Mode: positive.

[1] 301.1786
69.0702=4 (C5H9+) | 70.0309=4 | 93.0701=6 (C7H9+) | 105.0695=4 (C8H9+ loss of C11H16O3) | 109.1008=4 (C8H13+ loss of C11H12O3) | 129.0703=5 (C10H9+ loss of C9H16O3) | 137.0961=5 (C9H13O+ loss of C10H12O2) | 165.0909=100 (C10H13O2+ loss of C9H12O) | 166.0945=8 | 189.0906=6 (C12H13O2+ loss of C7H12O) | 203.1064=7 (C13H15O2+ loss of C6H10O) | 237.9092=9 | 254.8873=5 | 255.1755=5 (C18H23O+ loss of CH2O2) | 255.8809=19 | 278.8965=7 | 283.1697=29 (C19H23O2+ loss of H2O) | 301.1795=22 (precursor)
What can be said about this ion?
Ion formula probably C19H25O3+. This ion alone may not settle the call. Confidence 0.59. tR 4.9 min.

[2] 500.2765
55.0547=8 (C4H7+) | 67.0545=36 (C5H7+) | 69.0702=9 (C5H9+) | 79.0545=30 (C6H7+) | 81.0700=31 (C6H9+) | 91.0542=39 (C7H7+) | 93.0699=41 (C7H9+) | 95.0855=25 (C7H11+) | 105.0701=29 (C8H9+) | 107.0856=24 (C8H11+) | 117.0693=38 (C9H9+) | 119.0855=28 (C9H11+) | 121.1013=7 (C9H13+) | 129.0547=39 (C6H9O3+) | 129.0700=11 (C10H9+) | 131.0855=50 (C10H11+) | 133.1012=11 (C10H13+) | 145.1012=23 (C11H13+) | 157.1018=8 (C12H13+) | 159.1174=8 (C12H15+) | 161.1329=7 (C12H17+) | 169.1018=21 (C13H13+) | 183.1176=10 (C14H15+) | 201.1636=30 (C15H21+) | 243.2112=10 (C18H27+) | 267.2110=22 (C20H27+) | 285.2204=17 (C20H29O+) | 359.2580=100 (C23H35O3+ loss of C2H8NO4P)
What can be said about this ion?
Level 3: LPE 20:5 | C25H42NO7P | [M+H]+. tR 5.0 min.

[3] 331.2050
50.0100=3 | 95.0858=4 (C7H11+) | 142.9530=4 | 173.1330=4 (C13H17+ loss of C3H14N2O3S) | 198.7827=4 | 210.1854=100 (C13H24NO+ loss of C3H7NO2S) | 241.1851=4 | 251.1466=18 (C15H23OS+ loss of CH8N2O2) | 268.1728=29 (C15H26NOS+ loss of CH5NO2) | 271.8474=4 | 286.1836=7 (C15H28NO2S+ loss of CH3NO) | 314.1783=22 (C16H28NO3S+ loss of NH3) | 331.2064=45 (precursor)
Best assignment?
Composition C16H31N2O3S+; not identified further. Class: Carboxylic acids and derivatives. Confidence 0.96. tR 3.7 min.

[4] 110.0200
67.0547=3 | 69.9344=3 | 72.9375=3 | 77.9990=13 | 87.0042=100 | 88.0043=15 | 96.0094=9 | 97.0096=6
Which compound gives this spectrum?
Not annotated. tR 3.7 min.

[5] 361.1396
63.9522=5 | 110.1418=6 | 174.2208=6 | 227.1182=8 (C14H15N2O+ loss of C4H6O5) | 255.1127=33 (C15H15N2O2+ loss of C3H6O4) | 271.1091=6 | 273.1232=100 (C15H17N2O3+ loss of C3H4O3) | 274.2422=6 | 283.1068=43 (C16H15N2O3+ loss of C2H6O3) | 301.1182=41 (C16H17N2O4+ loss of C2H4O2) | 343.1292=9 (C18H19N2O5+ loss of H2O)
Best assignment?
Likely formula C18H20N2O6 ([M+H]+, ion C18H21N2O6+). Confidence 0.93. tR 2.9 min.
Structure candidates for C18H20N2O6 [M+H]+, most likely first: CC1=C(CCC(=O)O)C(=Cc2[nH]c(C=O)c(C)c2CCC(=O)O)NC1=O (in silico) 0.09 | Cc1c(-c2[nH]c(C=O)c(CCC(=O)O)c2C)[nH]c(C=O)c1CCC(=O)O (in silico) 0.03 | Cc1c(C=O)[nH]c(-c2[nH]c(C=O)c(C)c2CCC(=O)O)c1CCC(=O)O (in silico) 0.03 | something else 0.85

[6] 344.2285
72.0811=5 | 86.0964=7 | 88.0394=4 | 89.0598=100 (C4H9O2+ from *CCOCCO) | 133.0858=56 (C6H13O3+ from *CCOCCOCCO) | 177.1126=14 (C8H17O4+ from *CCOCCOCCOCCO) | 183.8886=3 | 246.1896=3 | 261.2623=3 | 327.2011=19 (C14H31O8+ loss of NH3)
Identity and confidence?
C14H30O8, seen as [M+NH4]+; assigned to heptaethylene glycol, OCCOCCOCCOCCOCCOCCOCCO. Class: Organooxygen compounds. Confidence 0.94. tR 2.2 min.
Structure candidates for C14H30O8 [M+NH4]+, most likely first: heptaethylene glycol, OCCOCCOCCOCCOCCOCCOCCO 0.94 | something else 0.06

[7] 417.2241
91.0543=5 (C7H7+) | 93.0698=11 (C7H9+) | 304.0456=6 | 309.1294=8 (C14H22NaO6+ loss of C8H12) | 347.0337=7 | 417.2270=100 (precursor)
Annotation?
Composition C22H34NaO6+; not identified further. Confidence 0.92. tR 4.8 min.

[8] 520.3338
70.0654=6 | 84.0440=3 | 86.0968=3 | 87.0440=13 (C4H7O2+) | 89.0598=100 (C4H9O2+) | 115.8476=3 | 133.0858=71 (C6H13O3+) | 177.1126=17 (C8H17O4+) | 393.4528=4 | 503.3056=4 (C22H47O12+ loss of NH3)
Annotation?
Composition C22H50NO12+; not identified further. Class: Organooxygen compounds. Confidence 0.98. tR 2.9 min.

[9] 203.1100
55.0548=46 (C4H7+ loss of C6H12O2S) | 61.0112=25 (C2H5S+ loss of C8H14O2) | 69.9471=5 | 81.0701=10 (C6H9+ loss of C4H10O2S) | 83.0857=42 (C6H11+ loss of C4H8O2S) | 84.0446=10 | 84.9598=12 | 97.1012=100 (C7H13+ loss of C3H6O2S) | 98.0853=6 | 107.0856=9 (C8H11+ loss of C2H8O2S) | 125.0960=47 (C8H13O+ loss of C2H6OS) | 126.0545=12 | 129.0697=10 | 131.0858=7 (C10H11+ loss of H8O2S) | 138.0542=9 | 185.0963=8 | 192.9108=13 | 203.1062=16
Which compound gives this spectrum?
Composition C10H19O2S+; not identified further. Confidence 0.98. tR 3.3 min.

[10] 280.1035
57.0340=3 | 66.0434=3 | 69.0704=4 | 71.0857=23 (C5H11+) | 73.0288=4 | 74.0060=20 (C2H4NS+) | 84.9596=6 | 99.0805=44 (C6H11O+ loss of C5H11NO2S2) | 109.0645=8 (C7H9O+ loss of C4H13NO2S2) | 109.1011=6 (C8H13+ loss of C3H9NO3S2) | 120.0117=26 (C3H6NO2S+ loss of C8H16OS) | 124.1397=3 | 125.0959=8 (C8H13O+ loss of C3H9NO2S2) | 127.1116=17 (C8H15O+ loss of C3H7NO2S2) | 136.9725=14 (C3H5O2S2+ loss of C8H17NO) | 153.9991=52 (C3H8NO2S2+ loss of C8H14O) | 159.0839=100 (C8H15OS+ loss of C3H7NO2S) | 160.0870=4 | 191.0558=15 (C8H15OS2+ loss of C3H7NO2) | 217.8554=3 | 234.0980=4 (C10H20NOS2+ loss of CH2O2) | 280.1027=8 (precursor)
Best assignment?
Likely formula C11H21NO3S2 ([M+H]+, ion C11H22NO3S2+). Class: Carboxylic acids and derivatives. Confidence 0.99. tR 3.4 min.
Structure candidates for C11H21NO3S2 [M+H]+, most likely first: CCCCCC(=O)CCSSCC(N)C(=O)O (in silico) 0.22 | something else 0.78

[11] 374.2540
60.0812=9 (C3H10N+) | 62.0369=6 | 73.0330=7 | 77.9993=6 | 80.9246=7 | 85.0284=27 (C4H5O2+) | 86.0522=7 | 102.9006=7 | 125.0050=6 | 129.1027=6 | 135.1168=33 (C10H15+) | 193.2396=6 | 297.1709=11 (C16H25O5+ loss of C3H11NO) | 331.0690=7 | 374.2539=100 (precursor)
Best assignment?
CAR 12:1;O2, C19H35NO6, [M+H]+; acylcarnitine by its class-specific fragments. tR 3.6 min.

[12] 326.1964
60.0811=6 (C3H10N+) | 70.0653=4 | 85.0285=100 (C4H5O2+) | 91.0542=5 (C7H7+) | 119.0857=50 (C9H11+) | 144.1019=7 (C7H14NO2+ loss of C10H14O3) | 147.0803=38 (C10H11O+ loss of C7H17NO4) | 194.0994=5 | 223.9426=4 | 291.7862=5 | 295.1150=5 | 326.1967=66 (precursor)
Identity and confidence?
[M+H]+ of CAR 10:3;O, C17H27NO5 (rule-based lipid annotation). tR 2.6 min.

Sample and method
Source: Mus musculus
Mass spectrometer: Q Exactive
Preparation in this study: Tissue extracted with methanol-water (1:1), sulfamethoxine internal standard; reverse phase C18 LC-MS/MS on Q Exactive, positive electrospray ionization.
Extract: methanol-water (1:1)
Method: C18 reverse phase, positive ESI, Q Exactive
Sex: female
Material: kidney
Study: ABX 3D Mouse Plates 17-21
Repository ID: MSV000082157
